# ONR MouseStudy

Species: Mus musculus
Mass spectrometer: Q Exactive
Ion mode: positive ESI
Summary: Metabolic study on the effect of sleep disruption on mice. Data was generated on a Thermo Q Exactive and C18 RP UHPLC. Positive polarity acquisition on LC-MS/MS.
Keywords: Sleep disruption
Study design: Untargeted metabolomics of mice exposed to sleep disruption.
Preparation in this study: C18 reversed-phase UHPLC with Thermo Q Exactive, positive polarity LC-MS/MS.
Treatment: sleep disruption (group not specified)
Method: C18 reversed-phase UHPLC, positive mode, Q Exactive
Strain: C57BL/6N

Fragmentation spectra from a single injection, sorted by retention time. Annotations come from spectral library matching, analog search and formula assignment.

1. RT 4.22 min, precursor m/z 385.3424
67.055 7 C5H7+, 72.081 61 C4H10N+, 81.070 17 C6H9+, 85.029 11 C4H5O2+, 93.070 7 C7H9+, 95.086 14 C7H11+, 107.086 9 C8H11+, 121.101 15, 163.148 14 C12H19+, 350.306 75 C22H40NO2+, 351.309 20, 367.332 100 C22H43N2O2+, 368.336 28, 385.343 34 C22H45N2O3+ precursor
Interpretation: Ion C22H45N2O3+, likely [M+H]+ of C22H44N2O3; structure open. Confidence 0.97.

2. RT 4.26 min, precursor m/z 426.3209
107.085 5 C8H11+, 145.101 5 C11H13+, 147.117 6 C11H15+, 159.117 7 C12H15+, 161.133 5 C12H17+, 213.164 8 C16H21+, 245.153 6, 247.169 4, 319.241 5, 337.252 8 C24H33O+, 355.263 100 C24H35O2+, 356.267 30, 373.274 50 C24H37O3+, 374.277 15
Interpretation: Level 2: cholic acid | C24H40O5 | [M+NH4]+ | CC(CCC(=O)O)C1CCC2C3C(O)CC4CC(O)CCC4(C)C3CC(O)C12C. (Lipids and lipid-like molecules > Steroids and steroid derivatives)

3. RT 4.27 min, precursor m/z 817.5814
107.085 4, 145.101 4, 147.117 4 C11H15+, 159.117 6 C12H15+, 199.148 4, 213.164 7 C16H21+, 245.153 6 C16H21O2+, 247.169 5 C16H23O2+, 319.242 5 C24H31+, 337.252 7 C24H33O+, 355.263 100 C24H35O2+, 356.266 23, 373.274 67 C24H37O3+, 374.277 16
Interpretation: Composition C48H81O10+; not identified further. Likely class: Steroids and steroid derivatives. Confidence 1.00.
Candidates for C24H40O5 [2M+H]+, with the chance of each: cholic acid, CC(CCC(=O)O)C1CCC2C3C(O)CC4CC(O)CCC4(C)C3CC(O)C12C (0.30); something else (0.70)

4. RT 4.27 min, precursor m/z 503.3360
95.086 58 C7H11+, 119.086 50 C9H11+, 145.101 55 C11H13+, 147.117 42 C11H15+, 159.117 56 C12H15+, 161.132 56 C12H17+, 173.132 98 C13H17+, 175.148 60 C13H19+, 187.148 100 C14H19+, 201.164 75 C15H21+, 219.138 46 C14H19O2+, 233.154 75, 247.169 68 C16H23O2+, 421.310 58 C29H41O2+
Interpretation: C30H46O6, [M+H]+: ilexgeninA or an isomer (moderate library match). CC1CCC2(C(=O)O)CCC3(C)C(=CCC4C5(C)CCC(O)C(C)(C(=O)O)C5CCC43C)C2C1(C)O. Compound class: Lipids and lipid-like molecules / Prenol lipids.

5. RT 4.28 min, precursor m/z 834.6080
213.164 4 C16H21+, 245.154 4 C16H21O2+, 319.241 4, 337.252 6 C24H33O+, 355.263 100 C24H35O2+, 356.267 22, 373.274 66 C24H37O3+, 374.277 14, 391.284 4, 426.321 12 C24H44NO5+
Interpretation: Composition C48H84NO10+; not identified further. Confidence 0.95.

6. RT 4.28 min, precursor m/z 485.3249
95.085 54 C7H11+, 119.085 54 C9H11+, 145.101 56 C11H13+, 147.117 43 C11H15+, 159.117 59 C12H15+, 161.133 54 C12H17+, 173.132 96 C13H17+, 175.148 55 C13H19+, 187.148 100 C14H19+, 201.164 65 C15H21+, 219.138 39 C14H19O2+, 233.154 81 C15H21O2+, 247.169 56, 421.310 41 C29H41O2+
Interpretation: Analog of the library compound (C=C(C)C1CCC2(C(=O)O)CCC3(C)C(CCC4C5(C)CCC(=O)C(C)(C)C5C(O)CC43C)C12); mass difference +13.9793, +O -H2. (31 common, 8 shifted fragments) Formula C30H44O5, [M+H]+. Likely change: CH2 oxidized to a carbonyl. The link is tentative.

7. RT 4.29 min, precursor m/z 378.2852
81.070 19 C6H9+, 95.086 18 C7H11+, 109.101 16 C8H13+, 121.101 20, 133.101 15, 153.091 12 C9H13O2+, 257.190 20, 275.200 85 C18H27O2+, 276.203 20, 289.216 14 C19H29O2+, 293.210 100 C18H29O3+, 294.214 23, 307.226 26 C19H31O3+, 325.237 35 C19H33O4+
Interpretation: Ion C19H40NO6+, likely [M+NH4]+ of C19H36O6; structure open. Likely class: Fatty Acyls. Confidence 0.99.

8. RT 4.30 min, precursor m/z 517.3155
95.085 31 C7H11+, 107.085 30 C8H11+, 111.080 35, 119.085 32 C9H11+, 121.101 45, 147.117 31 C11H15+, 159.117 35 C12H15+, 173.133 61 C13H17+, 175.148 100 C13H19+, 187.148 46 C14H19+, 233.154 31 C15H21O2+, 407.295 32 C28H39O2+, 435.289 33 C29H39O3+, 453.300 45 C29H41O4+
Interpretation: Level 3: related to the [M+H]+ ion of ilexgeninA, CC1CCC2(C(=O)O)CCC3(C)C(=CCC4C5(C)CCC(O)C(C)(C(=O)O)C5CCC43C)C2C1(C)O, with +O -H2 (+13.9793 Da). (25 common, 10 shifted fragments) So [M+H]+ of C30H44O7. Probably CH2 oxidized to a carbonyl; the site is not known. The link is tentative.

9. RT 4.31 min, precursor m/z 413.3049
81.070 15 C6H9+, 85.029 13 C4H5O2+, 95.085 15 C7H11+, 97.101 15 C7H13+, 107.085 13 C8H11+, 109.101 11 C8H13+, 145.101 14 C11H13+, 149.132 10 C11H17+, 159.117 19 C12H15+, 161.133 10 C12H17+, 253.194 10 C19H25+, 395.294 44 C27H39O2+, 396.298 15, 413.305 100 C27H41O3+ precursor
Interpretation: Composition C27H41O3+; not identified further. Likely class: Steroids and steroid derivatives. Confidence 1.00.

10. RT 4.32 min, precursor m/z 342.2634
60.081 12 C3H10N+, 85.029 100 C4H5O2+, 86.032 4, 144.102 3, 163.148 5 C12H19+, 181.159 4, 283.190 7 C16H27O4+, 293.211 3, 342.264 38 C19H36NO4+ precursor
Interpretation: CAR 12:1, C19H35NO4, [M+H]+; acylcarnitine by its class-specific fragments.

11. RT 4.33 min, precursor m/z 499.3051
95.086 60 C7H11+, 107.086 48 C8H11+, 119.086 55 C9H11+, 121.101 100, 133.101 49, 145.101 48 C11H13+, 147.117 49 C11H15+, 159.117 82 C12H15+, 161.133 47 C12H17+, 173.133 86 C13H17+, 175.148 52 C13H19+, 187.148 83 C14H19+, 191.143 57, 215.143 47 C15H19O+
Interpretation: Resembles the [M+H]+ spectrum of ilexgeninA (CC1CCC2(C(=O)O)CCC3(C)C(=CCC4C5(C)CCC(O)C(C)(C(=O)O)C5CCC43C)C2C1(C)O, m/z 503.3367); the precursor differs by -H4. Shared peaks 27, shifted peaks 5. That gives C30H42O6 ([M+H]+). The formula is firmer than the structure.

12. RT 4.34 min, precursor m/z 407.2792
81.070 29 C6H9+, 93.070 33 C7H9+, 95.086 56 C7H11+, 107.086 30 C8H11+, 109.101 24 C8H13+, 121.101 26, 135.117 23 C10H15+, 159.117 23 C12H15+, 335.237 49 C24H31O+, 343.263 31 C23H35O2+, 353.248 100 C24H33O2+, 354.251 31, 371.258 30 C24H35O3+, 407.281 47 C24H39O5+ precursor
Interpretation: Ion C24H39O5+, likely [M+H]+ of C24H38O5; structure open. Likely class: Steroids and steroid derivatives. Confidence 0.95.
Candidates for C24H38O5 [M+H]+, with the chance of each: CC(CCC(=O)O)C1CCC2C3C(=O)C(O)C4CC(O)CCC4(C)C3CCC12C (0.14); 3alpha,12beta-Dihydroxy-11-oxo-5beta-cholan-24-oic Acid, CC(CCC(=O)O)C1CCC2C3CCC4CC(O)CCC4(C)C3C(=O)C(O)C12C (0.06); 7-Ketodeoxycholic acid, CC(CCC(=O)O)C1CCC2C3C(=O)CC4CC(O)CCC4(C)C3CC(O)C12C (0.04); CC(CCC(=O)O)C1CCC2C3CCC4CC(O)CCC4(C)C3CC(=O)OC12C (0.04); something else (0.72)

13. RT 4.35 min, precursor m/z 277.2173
67.055 31 C5H7+, 79.054 28 C6H7+, 81.070 36 C6H9+, 93.070 49 C7H9+, 95.086 23 C7H11+, 107.086 38 C8H11+, 109.101 12 C8H13+, 121.101 100, 135.117 59 C10H15+, 137.060 38 C8H9O2+, 147.117 12 C11H15+, 149.133 16 C11H17+, 259.206 11 C18H27O+, 277.215 87 C18H29O2+ precursor
Interpretation: Ion formula probably C18H29O2+. Confidence 0.80.

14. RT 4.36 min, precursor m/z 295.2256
67.055 30 C5H7+, 79.054 19 C6H7+, 81.070 38 C6H9+, 83.086 22 C6H11+, 93.070 34 C7H9+, 95.086 27 C7H11+, 107.086 28 C8H11+, 121.101 86, 135.117 61 C10H15+, 147.117 22 C11H15+, 151.112 19 C10H15O+, 277.216 100 C18H29O2+, 278.219 21, 295.226 20 C18H31O3+ precursor
Interpretation: Composition C18H31O3+; not identified further. Confidence 1.00.

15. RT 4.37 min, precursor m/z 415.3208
81.070 13 C6H9+, 95.086 16 C7H11+, 107.086 15 C8H11+, 109.101 12 C8H13+, 133.101 12, 145.101 19 C11H13+, 147.117 12 C11H15+, 159.117 17 C12H15+, 213.164 16 C16H21+, 227.179 13 C17H23+, 255.210 12 C19H27+, 397.310 100 C27H41O2+, 398.314 34, 415.321 16 C27H43O3+ precursor
Interpretation: Composition C27H43O3+; not identified further. Likely class: Steroids and steroid derivatives. Confidence 1.00.

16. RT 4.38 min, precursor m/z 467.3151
95.086 100 C7H11+, 107.086 74 C8H11+, 119.086 76 C9H11+, 121.101 65, 145.101 82 C11H13+, 147.117 69 C11H15+, 159.117 95 C12H15+, 161.133 67 C12H17+, 173.133 94 C13H17+, 175.148 73 C13H19+, 187.148 92 C14H19+, 201.164 85 C15H21+, 421.310 67 C29H41O2+, 467.314 67 C30H43O4+ precursor
Interpretation: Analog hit: enoxolone | CC1(C(=O)O)CCC2(C)CCC3(C)C(=CC(=O)C4C5(C)CCC(O)C(C)(C)C5CCC43C)C2C1 | [M+H-H2O]+ | delta +13.9793 | +O -H2. (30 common, 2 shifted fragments) That gives C30H43O4+. Treat the relationship as a lead only.

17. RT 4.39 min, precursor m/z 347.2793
67.055 36 C5H7+, 69.070 17 C5H9+, 81.070 71 C6H9+, 93.070 15 C7H9+, 95.086 77 C7H11+, 107.086 16 C8H11+, 109.101 49 C8H13+, 121.101 26, 123.117 28 C9H15+, 135.117 22 C10H15+, 147.117 16 C11H15+, 261.221 36 C18H29O+, 279.231 100 C18H31O2+, 280.235 22
Interpretation: Ion C19H39O5+, likely [M+H]+ of C19H38O5; structure open. Likely class: Fatty Acyls. Confidence 0.99.
Candidates for C19H38O5 [M+H]+, with the chance of each: methyl 9,10,18-trihydroxyoctadecanoate, COC(=O)CCCCCCCC(O)C(O)CCCCCCCCO (0.04); 9,18-dihydroxy-10-methoxyoctadecanoic acid, COC(CCCCCCCCO)C(O)CCCCCCCC(=O)O (0.04); 10,18-dihydroxy-9-methoxyoctadecanoic acid, COC(CCCCCCCC(=O)O)C(O)CCCCCCCCO (0.04); something else (0.88)

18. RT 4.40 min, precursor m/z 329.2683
67.055 36, 69.070 21, 81.070 63 C6H9+, 93.070 16 C7H9+, 95.086 66 C7H11+, 107.085 22 C8H11+, 109.101 45 C8H13+, 121.101 23, 123.117 23 C9H15+, 135.117 22 C10H15+, 137.132 15 C10H17+, 261.221 31 C18H29O+, 279.231 100 C18H31O2+, 280.235 22
Interpretation: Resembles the [M+H]+ spectrum of 8-hydroxy-8-(3-octyloxiran-2-yl)octanoic acid (CCCCCCCCC1OC1C(O)CCCCCCC(=O)O, m/z 315.2530); the precursor differs by +CH2. 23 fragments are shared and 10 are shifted. Ion C19H37O4+, neutral C19H36O4. Likely change: one more CH2 (methylated form or homolog). The scaffold is a hypothesis.

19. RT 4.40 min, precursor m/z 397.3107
81.070 28 C6H9+, 93.070 16 C7H9+, 95.086 35 C7H11+, 105.070 23 C8H9+, 107.086 22 C8H11+, 109.101 23 C8H13+, 121.101 23, 133.101 20, 145.101 23 C11H13+, 147.117 16 C11H15+, 149.133 17 C11H17+, 159.117 25 C12H15+, 379.296 22, 397.311 100 C27H41O2+ precursor
Interpretation: Level 4: C27H41O2+. Co-elutes with 15, which gives this ion as a fragment: possibly formed in the source.

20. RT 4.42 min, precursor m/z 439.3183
95.086 100 C7H11+, 107.086 64 C8H11+, 109.101 56 C8H13+, 119.086 75 C9H11+, 121.101 62, 133.101 53, 147.117 47 C11H15+, 159.117 50 C12H15+, 161.096 53 C11H13O+, 173.132 47 C13H17+, 175.148 47 C13H19+, 187.148 65 C14H19+, 189.164 56 C14H21+, 201.164 65 C15H21+
Interpretation: Composition C29H43O3+; not identified further. Confidence 1.00.
